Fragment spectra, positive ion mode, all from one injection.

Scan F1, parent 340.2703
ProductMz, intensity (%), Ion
99.044, 100.00, C5H7O2+
89.060, 79.39, C4H9O2+
133.086, 36.45, C6H13O3+
85.101, 32.37, C6H13+
323.244, 25.71, C16H35O6+ (NH3 lost)
145.086, 18.63, C7H13O3+
239.149, 10.84, C10H23O6+
173.154, 9.79, C10H21O2+
177.113, 7.77, C8H17O4+
281.139, 6.41, 
129.128, 5.91, C8H17O+
217.180, 3.43, 
117.055, 3.21, 
Which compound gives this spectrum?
Ion C16H38NO6+, likely [M+NH4]+ of C16H34O6; structure open. Class: Organooxygen compounds. Confidence 0.98. It comes off at 473 s.

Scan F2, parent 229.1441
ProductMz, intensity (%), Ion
211.133, 100.00, C12H19O3+ (H2O lost)
151.112, 51.46, C10H15O+ (C2H6O3 lost)
133.101, 39.01, C10H13+ (C2H8O4 lost)
109.101, 25.49, C8H13+
123.117, 25.07, C9H15+
179.107, 23.44, C11H15O2+ (CH6O2 lost)
161.096, 17.96, C11H13O+ (CH8O3 lost)
169.123, 17.16, C10H17O2+ (C2H4O2 lost)
107.086, 16.71, C8H11+
229.144, 13.94, precursor
193.123, 12.85, C12H17O2+ (2 H2O lost)
97.065, 10.84, C6H9O+
93.070, 10.01, C7H9+
157.086, 9.99, C8H13O3+ (C4H8O lost)
109.065, 9.88, C7H9O+
155.071, 8.98, C8H11O3+ (C4H10O lost)
197.118, 7.86, C11H17O3+ (CH4O lost)
81.070, 7.79, C6H9+
What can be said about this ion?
Ion C12H21O4+, likely [M+H]+ of C12H20O4; structure open. Confidence 0.97. It comes off at 473 s.

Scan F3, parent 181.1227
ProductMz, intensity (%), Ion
181.123, 100.00, precursor
121.101, 27.59, C9H13+ (C2H4O2 lost)
135.117, 24.06, C10H15+ (CH2O2 lost)
107.086, 22.24, C8H11+ (C3H6O2 lost)
163.112, 19.98, C11H15O+ (H2O lost)
93.070, 15.21, C7H9+ (C4H8O2 lost)
149.096, 7.58, 
121.065, 6.43, C8H9O+ (C3H8O lost)
95.086, 6.08, C7H11+ (C4H6O2 lost)
79.055, 5.98, C6H7+
145.101, 5.29, C11H13+ (2 H2O lost)
139.076, 4.95, C8H11O2+ (C3H6 lost)
125.060, 4.36, C7H9O2+ (C4H8 lost)
81.070, 3.44, C6H9+
123.081, 2.85, C8H11O+ (C3H6O lost)
95.049, 2.75, 
135.081, 2.71, 
105.070, 2.45, C8H9+ (C3H8O2 lost)
Best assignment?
C11H16O2, seen as [M+H]+. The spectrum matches Dihydroactinidiolide, CC1(C)CCCC2(C)OC(=O)C=C12 (MSI level 2). Compound class: Organoheterocyclic compounds / Benzofurans. It comes off at 474 s.

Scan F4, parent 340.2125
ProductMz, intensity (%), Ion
99.044, 100.00, C5H7O2+
340.213, 20.20, precursor
89.060, 15.58, 
308.187, 14.18, C17H26NO4+ (CH4O lost)
264.160, 12.77, C15H22NO3+ (C3H8O2 lost)
145.086, 9.61, C7H13O3+
133.086, 7.53, 
281.139, 7.50, C15H21O5+ (C3H9N lost)
85.101, 6.90, C6H13+
323.244, 5.69, 
280.192, 4.88, C16H26NO3+ (C2H4O2 lost)
Identity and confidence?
Ion formula probably C18H30NO5+. Confidence 0.87. It comes off at 474 s.

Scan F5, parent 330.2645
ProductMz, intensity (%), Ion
249.185, 100.00, C16H25O2+ (C2H11NO2 lost)
330.265, 62.79, precursor
281.212, 29.32, C17H29O3+ (CH7NO lost)
121.101, 25.83, C9H13+
115.076, 20.68, C6H11O2+
231.175, 16.69, C16H23O+ (C2H13NO3 lost)
213.164, 14.59, C16H21+
93.070, 12.05, C7H9+
133.101, 11.87, C10H13+
135.117, 11.87, C10H15+
107.086, 10.99, C8H11+
147.117, 10.20, C11H15+
137.096, 8.17, C9H13O+
151.112, 8.15, C10H15O+
203.180, 7.99, C15H23+
81.070, 7.96, C6H9+
263.128, 7.38, 
119.086, 7.20, C9H11+
Identity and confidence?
Ion C18H36NO4+, likely [M+NH4]+ of C18H32O4; structure open. Confidence 0.97. It comes off at 476 s.
Possible structures for C18H32O4 [M+NH4]+ (probability): dimethyl (E)-hexadec-7-enedioate, COC(=O)CCCCCC=CCCCCCCCC(=O)OC (37%); none of these (63%)

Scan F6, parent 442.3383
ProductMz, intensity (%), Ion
89.060, 100.00, C4H9O2+
117.091, 53.52, C6H13O2+
145.123, 39.28, C8H17O2+
101.096, 37.77, C6H13O+
131.071, 33.74, C6H11O3+
159.138, 29.37, C9H19O2+
133.086, 27.69, C6H13O3+
175.133, 27.66, C9H19O3+
103.076, 24.95, C5H11O2+
115.076, 21.55, C6H11O2+
131.107, 16.69, C7H15O2+
101.060, 16.21, C5H9O2+
87.081, 15.55, C5H11O+
189.149, 13.01, C10H21O3+
425.312, 12.62, C21H45O8+ (NH3 lost)
83.086, 11.79, C6H11+
203.164, 11.73, C11H23O3+
147.102, 10.60, C7H15O3+
Identity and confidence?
Ion C21H48NO8+, likely [M+NH4]+ of C21H44O8; structure open. Class: Organooxygen compounds. Confidence 0.96. It comes off at 477 s.
Possible structures for C21H44O8 [M+NH4]+ (probability): CCCCOCCOCCOCCOCCOCCOCCOCCOC(C)C (14%); CCCCOCCOCCOCCOCCOCCOCCOCCOCCC (in silico) (8%); none of these (78%)

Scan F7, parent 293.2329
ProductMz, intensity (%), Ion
103.076, 100.00, C5H11O2+
115.112, 56.88, C7H15O+
159.138, 41.50, C9H19O2+
173.154, 18.32, C10H21O2+
83.086, 13.20, C6H11+
97.101, 12.29, C7H13+
159.118, 10.69, C12H15+
95.086, 10.47, C7H11+
107.086, 10.46, C8H11+
87.081, 10.14, C5H11O+
275.165, 10.02, 
117.091, 9.81, C6H13O2+
81.070, 9.77, C6H9+
161.118, 9.74, C8H17O3+
145.101, 9.49, C11H13+
215.144, 9.45, 
93.070, 9.41, C7H9+
119.086, 9.20, C9H11+
What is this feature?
Ion C15H33O5+, likely [M+H]+ of C15H32O5; structure open. Class: Organooxygen compounds. Confidence 0.96. It comes off at 478 s.

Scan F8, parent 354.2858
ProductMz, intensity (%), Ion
103.076, 100.00, C5H11O2+
159.138, 96.04, C9H19O2+
89.060, 72.27, C4H9O2+
115.112, 44.24, C7H15O+
147.102, 36.94, C7H15O3+
101.096, 35.69, C6H13O+
337.259, 33.45, C17H37O6+ (NH3 lost)
131.071, 22.50, C6H11O3+
145.123, 21.02, C8H17O2+
189.149, 20.64, C10H21O3+
101.060, 11.34, C5H9O2+
87.081, 11.22, C5H11O+
205.144, 11.10, 
131.107, 10.78, C7H15O2+
83.086, 9.80, C6H11+
223.155, 9.22, C10H23O5+
117.091, 6.84, C6H13O2+
87.044, 6.50, C4H7O2+
Annotation?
Ion C17H40NO6+, likely [M+NH4]+ of C17H36O6; structure open. Confidence 0.99. It comes off at 479 s.

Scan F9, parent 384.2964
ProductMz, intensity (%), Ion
89.060, 100.00, C4H9O2+
133.086, 47.85, C6H13O3+
85.101, 41.11, C6H13+
131.071, 29.20, C6H11O3+
367.270, 28.10, C18H39O7+ (NH3 lost)
173.154, 16.61, C10H21O2+
177.113, 14.97, C8H17O4+
283.176, 11.67, C12H27O7+
117.091, 9.44, C6H13O2+
129.128, 7.95, C8H17O+
115.076, 6.09, C6H11O2+
217.180, 5.84, 
349.202, 4.37, 
117.055, 4.16, C5H9O3+
81.070, 3.79, 
107.086, 3.73, 
87.044, 3.58, 
119.086, 3.58, 
Best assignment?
Ion C18H42NO7+, likely [M+NH4]+ of C18H38O7; structure open. Class: Organooxygen compounds. Confidence 0.98. It comes off at 480 s.

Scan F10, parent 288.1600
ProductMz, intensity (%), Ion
203.071, 100.00, C12H11O3+ (C5H11N lost)
288.160, 64.84, precursor
137.060, 19.41, C8H9O2+
112.076, 5.82, C6H10NO+
175.076, 4.82, C11H11O2+
171.044, 4.29, C11H7O2+
143.049, 3.64, 
84.081, 3.49, 
What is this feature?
Composition C17H22NO3+; not identified further. Class: Phenols. Confidence 1.00. It comes off at 480 s.

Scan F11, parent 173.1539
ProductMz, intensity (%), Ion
117.091, 100.00, C6H13O2+ (C4H8 lost)
131.086, 34.45, 
145.102, 33.98, 
173.154, 19.32, precursor
117.070, 14.27, 
115.112, 13.38, C7H15O+ (C3H6O lost)
150.015, 12.47, 
100.076, 11.38, 
81.070, 9.02, C6H9+ (C4H12O2 lost)
95.086, 8.90, C7H11+ (C3H10O2 lost)
145.065, 8.12, 
109.101, 7.68, C8H13+ (C2H8O2 lost)
158.073, 7.50, 
122.019, 7.20, 
113.096, 7.00, C7H13O+ (C3H8O lost)
141.091, 6.90, 
99.081, 6.84, C6H11O+ (C4H10O lost)
105.070, 6.35, 
Which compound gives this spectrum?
Ion C10H21O2+, likely [M+H]+ of C10H20O2; structure open. Confidence 0.93. It comes off at 480 s.

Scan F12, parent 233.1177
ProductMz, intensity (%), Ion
173.096, 100.00, C12H13O+ (C2H4O2 lost)
233.118, 46.48, precursor
145.101, 34.99, C11H13+ (C3H4O3 lost)
177.091, 28.39, C11H13O2+ (C3H4O lost)
205.123, 15.52, C13H17O2+ (CO lost)
155.086, 12.94, C12H11+ (C2H6O3 lost)
159.117, 9.79, C12H15+ (C2H2O3 lost)
117.070, 9.20, C9H9+
215.107, 5.50, C14H15O2+ (H2O lost)
131.086, 5.43, C10H11+
201.091, 5.27, C13H13O2+ (CH4O lost)
159.081, 5.12, 
173.131, 4.98, 
187.148, 4.67, 
121.065, 4.55, C8H9O+
187.112, 4.42, C13H15O+ (CH2O2 lost)
215.143, 3.68, 
105.070, 3.37, 
Identity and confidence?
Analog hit: Ibuprofen carboxy acid | CC(Cc1ccc(C(C)C(=O)O)cc1)C(=O)O | [M+H-H2O]+ | delta +14.0157 | +CH2. Ion formula C14H17O3+. The link is tentative. It comes off at 483 s.

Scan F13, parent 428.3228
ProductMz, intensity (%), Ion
89.060, 100.00, C4H9O2+
133.086, 48.54, C6H13O3+
85.102, 40.58, C6H13+
411.296, 14.87, C20H43O8+ (NH3 lost)
177.113, 14.65, C8H17O4+
173.154, 13.98, C10H21O2+
129.128, 8.56, C8H17O+
117.055, 7.95, C5H9O3+
217.180, 7.36, C12H25O3+
87.044, 6.11, C4H7O2+
117.091, 5.89, C6H13O2+
104.071, 5.87, 
115.076, 5.84, C6H11O2+
86.060, 4.73, 
327.202, 4.47, C14H31O8+
145.086, 3.78, 
101.060, 3.09, 
Identity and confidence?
Ion C20H46NO8+, likely [M+NH4]+ of C20H42O8; structure open. Class: Organooxygen compounds. Confidence 0.97. It comes off at 484 s.
Possible structures for C20H42O8 [M+NH4]+ (probability): CCCCCCOCCOCCOCCOCCOCCOCCOCCO (47%); CCC(C)CCOCCOCCOCCOCCOCCOCCOCCO (12%); none of these (41%)

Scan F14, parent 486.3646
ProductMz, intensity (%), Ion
89.060, 100.00, C4H9O2+
159.138, 81.84, C9H19O2+
103.076, 70.85, C5H11O2+
133.086, 65.77, C6H13O3+
115.112, 34.69, C7H15O+
177.113, 17.60, C8H17O4+
131.107, 13.77, C7H15O2+
117.091, 11.59, C6H13O2+
87.044, 11.29, C4H7O2+
191.128, 9.31, C9H19O4+
147.102, 9.23, C7H15O3+
145.123, 8.51, C8H17O2+
101.060, 7.83, C5H9O2+
87.081, 7.55, C5H11O+
101.096, 7.53, C6H13O+
469.338, 7.36, C23H49O9+ (NH3 lost)
175.133, 6.96, C9H19O3+
203.164, 6.02, C11H23O3+
Which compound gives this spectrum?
Ion C23H52NO9+, likely [M+NH4]+ of C23H48O9; structure open. Class: Organooxygen compounds. Confidence 0.98. It comes off at 484 s.

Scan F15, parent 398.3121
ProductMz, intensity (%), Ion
159.138, 100.00, C9H19O2+
103.076, 77.88, C5H11O2+
133.086, 46.26, C6H13O3+
89.060, 42.94, C4H9O2+
115.112, 26.42, C7H15O+
381.286, 14.79, C19H41O7+ (NH3 lost)
191.128, 10.97, C9H19O4+
175.133, 7.97, C9H19O3+
87.081, 7.82, C5H11O+
117.091, 7.67, C6H13O2+
101.096, 7.50, C6H13O+
131.107, 7.14, C7H15O2+
147.102, 6.90, C7H15O3+
145.123, 6.65, C8H17O2+
117.055, 4.86, C5H9O3+
101.060, 4.49, C5H9O2+
87.044, 4.17, C4H7O2+
131.071, 4.06, C6H11O3+
Best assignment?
Ion C19H44NO7+, likely [M+NH4]+ of C19H40O7; structure open. Class: Organooxygen compounds. Confidence 0.98. It comes off at 484 s.

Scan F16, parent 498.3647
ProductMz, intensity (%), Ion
115.076, 100.00, C6H11O2+
117.091, 21.25, C6H13O2+
97.065, 20.86, C6H9O+
117.055, 13.38, C5H9O3+
175.133, 8.84, C9H19O3+
131.071, 6.36, C6H11O3+
173.118, 4.98, C9H17O3+
233.175, 3.10, 
99.081, 3.07, 
Identity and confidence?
Ion C24H52NO9+, likely [M+NH4]+ of C24H48O9; structure open. Confidence 0.91. It comes off at 485 s.

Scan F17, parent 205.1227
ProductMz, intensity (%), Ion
145.101, 100.00, C11H13+ (C2H4O2 lost)
117.070, 16.96, C9H9+ (C4H8O2 lost)
205.123, 12.34, precursor
131.086, 3.64, 
Best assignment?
Composition C13H17O2+; not identified further. Confidence 1.00. It comes off at 486 s.

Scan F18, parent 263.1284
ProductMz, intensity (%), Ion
203.107, 100.00, C13H15O2+ (C2H4O2 lost)
245.118, 63.67, C15H17O3+ (H2O lost)
217.123, 40.48, C14H17O2+ (CH2O2 lost)
227.107, 26.54, C15H15O2+ (2 H2O lost)
189.091, 22.41, C12H13O2+ (C3H6O2 lost)
151.076, 15.26, C9H11O2+
263.128, 12.27, precursor
175.076, 11.83, C11H11O2+ (C4H8O2 lost)
175.112, 11.74, C12H15O+ (C3H4O3 lost)
199.112, 10.81, C14H15O+ (CH2O2 + H2O lost)
201.091, 8.48, C13H13O2+ (C2H6O2 lost)
188.083, 7.44, 
171.117, 6.27, C13H15+ (C2H4O4 lost)
135.081, 6.25, C9H11O+
157.101, 6.25, C12H13+
185.096, 6.25, C13H13O+ (C2H6O3 lost)
189.127, 6.14, C13H17O+ (C2H2O3 lost)
212.083, 5.29, 
Which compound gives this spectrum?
Composition C15H19O4+; not identified further. Confidence 1.00. It comes off at 486 s.

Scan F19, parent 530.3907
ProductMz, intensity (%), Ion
89.060, 100.00, C4H9O2+
133.086, 68.99, C6H13O3+
159.138, 67.97, C9H19O2+
103.076, 60.45, C5H11O2+
115.112, 28.74, C7H15O+
177.113, 18.42, C8H17O4+
87.044, 12.94, C4H7O2+
117.091, 12.72, C6H13O2+
131.107, 11.87, C7H15O2+
191.128, 7.32, C9H19O4+
87.081, 7.01, C5H11O+
147.102, 6.51, C7H15O3+
175.133, 6.26, C9H19O3+
145.123, 5.94, C8H17O2+
101.060, 5.94, C5H9O2+
101.096, 5.25, C6H13O+
131.071, 5.12, C6H11O3+
129.091, 4.71, C7H13O2+
What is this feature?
Ion C25H56NO10+, likely [M+NH4]+ of C25H52O10; structure open. Class: Organooxygen compounds. Confidence 0.94. It comes off at 487 s.

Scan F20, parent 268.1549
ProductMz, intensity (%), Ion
205.123, 100.00, C13H17O2+ (CH5NO2 lost)
145.101, 24.28, C11H13+
159.117, 14.72, C12H15+
219.102, 14.39, C13H15O3+ (CH7NO lost)
187.148, 11.18, 
191.107, 11.00, C12H15O2+ (C2H7NO2 lost)
163.076, 7.17, C10H11O2+
233.154, 6.71, 
85.065, 5.78, C5H9O+
208.097, 5.49, C11H14NO3+ (C3H8O lost)
176.071, 4.93, 
233.118, 3.85, 
236.165, 3.64, 
173.096, 3.59, 
205.159, 3.58, 
268.157, 3.27, precursor
119.086, 3.22, 
Best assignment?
Ion C14H22NO4+, likely [M+NH4]+ of C14H18O4; structure open. Confidence 0.95. It comes off at 488 s.
Possible structures for C14H18O4 [M+NH4]+ (probability): 3-[4-(1-carboxyethyl)phenyl]-2,2-dimethylpropanoic acid, CC(C(=O)O)c1ccc(CC(C)(C)C(=O)O)cc1 (23%); COC(=O)C(C)Cc1ccc(C(C)C(=O)O)cc1 (in silico) (13%); 5-methoxy-4,4-dimethyl-5-oxo-3-phenylpentanoic acid, COC(=O)C(C)(C)C(CC(=O)O)c1ccccc1 (6%); none of these (58%)

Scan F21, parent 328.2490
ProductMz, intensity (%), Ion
328.250, 100.00, precursor
176.128, 67.97, C8H18NO3+
99.044, 12.74, C5H7O2+
153.128, 11.93, C10H17O+
158.118, 5.19, C8H16NO2+
269.175, 5.05, C15H25O4+ (C3H9N lost)
83.086, 3.10, C6H11+
85.029, 3.09, C4H5O2+
117.055, 3.00, C5H9O3+
293.176, 2.47, 
107.086, 2.37, 
93.070, 2.16, 
Best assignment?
Composition C18H34NO4+; not identified further. Confidence 0.94. It comes off at 490 s.

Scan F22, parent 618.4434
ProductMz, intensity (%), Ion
89.060, 100.00, C4H9O2+
133.086, 62.26, C6H13O3+
159.138, 43.95, C9H19O2+
103.076, 39.31, C5H11O2+
115.112, 22.56, C7H15O+
177.113, 20.48, C8H17O4+
87.044, 15.52, C4H7O2+
117.091, 12.57, C6H13O2+
131.107, 7.77, C7H15O2+
131.071, 6.59, C6H11O3+
101.060, 5.58, C5H9O2+
87.081, 5.36, C5H11O+
101.096, 5.10, C6H13O+
175.133, 4.99, C9H19O3+
129.091, 4.60, C7H13O2+
147.102, 4.59, C7H15O3+
260.222, 4.28, C14H30NO3+
117.055, 3.81, 
Annotation?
Ion C29H64NO12+, likely [M+NH4]+ of C29H60O12; structure open. Class: Organooxygen compounds. Confidence 0.96. It comes off at 491 s.

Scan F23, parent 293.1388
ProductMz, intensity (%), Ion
261.113, 100.00, C15H17O4+ (CH4O lost)
243.102, 83.15, C15H15O3+ (CH6O2 lost)
215.107, 71.04, C14H15O2+ (C2H6O3 lost)
233.118, 57.86, C14H17O3+ (C2H4O2 lost)
141.055, 39.99, C7H9O3+
293.138, 30.22, precursor
275.128, 24.67, C16H19O4+ (H2O lost)
97.065, 21.28, C6H9O+
219.102, 20.90, C13H15O3+ (C3H6O2 lost)
201.091, 19.79, C13H13O2+ (C3H8O3 lost)
187.112, 19.64, C13H15O+
193.050, 19.35, C10H9O4+
159.117, 18.60, C12H15+
149.060, 17.91, C9H9O2+
165.055, 16.05, C9H9O3+
205.123, 15.12, C13H17O2+ (C3H4O3 lost)
81.070, 13.83, C6H9+
83.049, 13.16, C5H7O+
Identity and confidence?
Composition C16H21O5+; not identified further. Confidence 1.00. It comes off at 492 s.

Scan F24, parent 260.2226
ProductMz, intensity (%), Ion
88.076, 100.00, C4H10NO+
199.170, 61.23, C12H23O2+ (C2H7NO lost)
260.223, 32.25, precursor
106.086, 19.69, C4H12NO2+
183.048, 3.79, 
Identity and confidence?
Ion C14H30NO3+, likely [M+H]+ of C14H29NO3; structure open. Class: Fatty Acyls. Confidence 0.99. It comes off at 493 s.
Possible structures for C14H29NO3 [M+H]+ (probability): N,N-bis(2-hydroxyethyl)decanamide, CCCCCCCCCC(=O)N(CCO)CCO (30%); 2-(2-hydroxyethylamino)ethyl decanoate, CCCCCCCCCC(=O)OCCNCCO (9%); none of these (61%)

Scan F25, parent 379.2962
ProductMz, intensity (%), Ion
361.286, 100.00, C22H37N2O2+ (H2O lost)
344.259, 49.54, C22H34NO2+ (H2O + NH3 lost)
379.297, 20.81, precursor
81.070, 17.53, C6H9+
273.185, 15.62, 
147.081, 13.44, C10H11O+
245.191, 12.73, C17H25O+
95.086, 12.19, C7H11+
163.076, 12.05, C10H11O2+
135.081, 11.49, C9H11O+
109.101, 11.16, C8H13+
119.086, 11.02, C9H11+
175.076, 10.72, C11H11O2+
145.102, 10.30, C11H13+
255.175, 9.82, 
290.212, 9.75, C18H28NO2+ (C4H11NO lost)
121.101, 9.55, C9H13+
175.112, 8.92, C12H15O+
Which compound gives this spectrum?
Ion C22H39N2O3+, likely [M+H]+ of C22H38N2O3; structure open. Confidence 0.88. It comes off at 493 s.

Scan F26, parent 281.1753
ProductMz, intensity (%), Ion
217.123, 100.00, C14H17O2+ (C2H8O2 lost)
263.165, 82.23, C16H23O3+ (H2O lost)
203.144, 71.83, C14H19O+ (C2H6O3 lost)
189.128, 71.78, C13H17O+ (C3H8O3 lost)
249.150, 67.19, C15H21O3+ (CH4O lost)
147.117, 66.70, C11H15+
133.102, 64.06, C10H13+
231.139, 62.89, C15H19O2+ (CH6O2 lost)
119.086, 62.11, C9H11+
171.117, 61.77, C13H15+
175.112, 60.84, C12H15O+
189.091, 60.25, 
95.086, 55.32, C7H11+
107.086, 54.49, C8H11+
105.070, 53.81, C8H9+
245.154, 53.52, C16H21O2+ (2 H2O lost)
221.154, 53.37, C14H21O2+ (C2H4O2 lost)
161.133, 50.88, C12H17+
Identity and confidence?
Ion C16H25O4+, likely [M+H]+ of C16H24O4; structure open. Confidence 0.86. It comes off at 493 s.

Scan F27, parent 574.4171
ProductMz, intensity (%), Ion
89.060, 100.00, C4H9O2+
133.086, 69.92, C6H13O3+
159.138, 58.69, C9H19O2+
103.076, 54.98, C5H11O2+
115.112, 26.71, C7H15O+
177.113, 23.61, C8H17O4+
87.044, 18.93, C4H7O2+
115.076, 14.67, C6H11O2+
117.091, 12.92, C6H13O2+
131.071, 10.56, C6H11O3+
131.107, 8.76, C7H15O2+
87.081, 8.51, C5H11O+
101.060, 8.14, C5H9O2+
116.071, 8.00, 
113.060, 7.09, C6H9O2+
147.102, 6.89, C7H15O3+
145.123, 6.38, C8H17O2+
221.139, 5.04, C10H21O5+
Best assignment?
Ion C27H60NO11+, likely [M+NH4]+ of C27H56O11; structure open. Class: Organooxygen compounds. Confidence 0.97. It comes off at 494 s.

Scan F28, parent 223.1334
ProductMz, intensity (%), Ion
135.081, 100.00, C9H11O+ (C4H8O2 lost)
163.112, 57.37, C11H15O+ (C2H4O2 lost)
121.101, 45.75, C9H13+
223.135, 42.26, precursor
191.107, 41.55, C12H15O2+ (CH4O lost)
107.086, 33.23, C8H11+
145.101, 32.67, C11H13+ (C2H6O3 lost)
149.096, 32.28, C10H13O+ (C3H6O2 lost)
135.117, 28.96, C10H15+ (C3H4O3 lost)
93.070, 26.29, C7H9+
149.133, 22.58, C11H17+ (C2H2O3 lost)
95.086, 21.64, C7H11+
81.070, 19.90, C6H9+
131.086, 19.26, C10H11+ (C3H8O3 lost)
205.123, 17.80, C13H17O2+ (H2O lost)
107.049, 17.38, C7H7O+
119.086, 16.66, C9H11+
205.159, 16.06, 
What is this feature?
Composition C13H19O3+; not identified further. Confidence 1.00. It comes off at 497 s.

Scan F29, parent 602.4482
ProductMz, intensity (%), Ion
117.091, 100.00, C6H13O2+
131.071, 66.99, C6H11O3+
103.076, 65.82, C5H11O2+
175.133, 36.23, C9H19O3+
145.086, 34.20, C7H13O3+
117.055, 31.47, C5H9O3+
161.118, 29.66, C8H17O3+
115.076, 21.11, C6H11O2+
101.060, 18.13, C5H9O2+
219.160, 12.08, C11H23O4+
233.175, 11.51, C12H25O4+
87.044, 10.83, C4H7O2+
161.081, 10.38, C7H13O4+
89.060, 9.41, C4H9O2+
143.107, 7.65, C8H15O2+
99.081, 7.49, C6H11O+
133.086, 5.76, C6H13O3+
101.096, 5.19, C6H13O+
Which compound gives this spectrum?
Ion C29H64NO11+, likely [M+NH4]+ of C29H60O11; structure open. Confidence 0.95. It comes off at 498 s.

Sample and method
Source given for the study: environmental samples
Instrument: Q Exactive
Study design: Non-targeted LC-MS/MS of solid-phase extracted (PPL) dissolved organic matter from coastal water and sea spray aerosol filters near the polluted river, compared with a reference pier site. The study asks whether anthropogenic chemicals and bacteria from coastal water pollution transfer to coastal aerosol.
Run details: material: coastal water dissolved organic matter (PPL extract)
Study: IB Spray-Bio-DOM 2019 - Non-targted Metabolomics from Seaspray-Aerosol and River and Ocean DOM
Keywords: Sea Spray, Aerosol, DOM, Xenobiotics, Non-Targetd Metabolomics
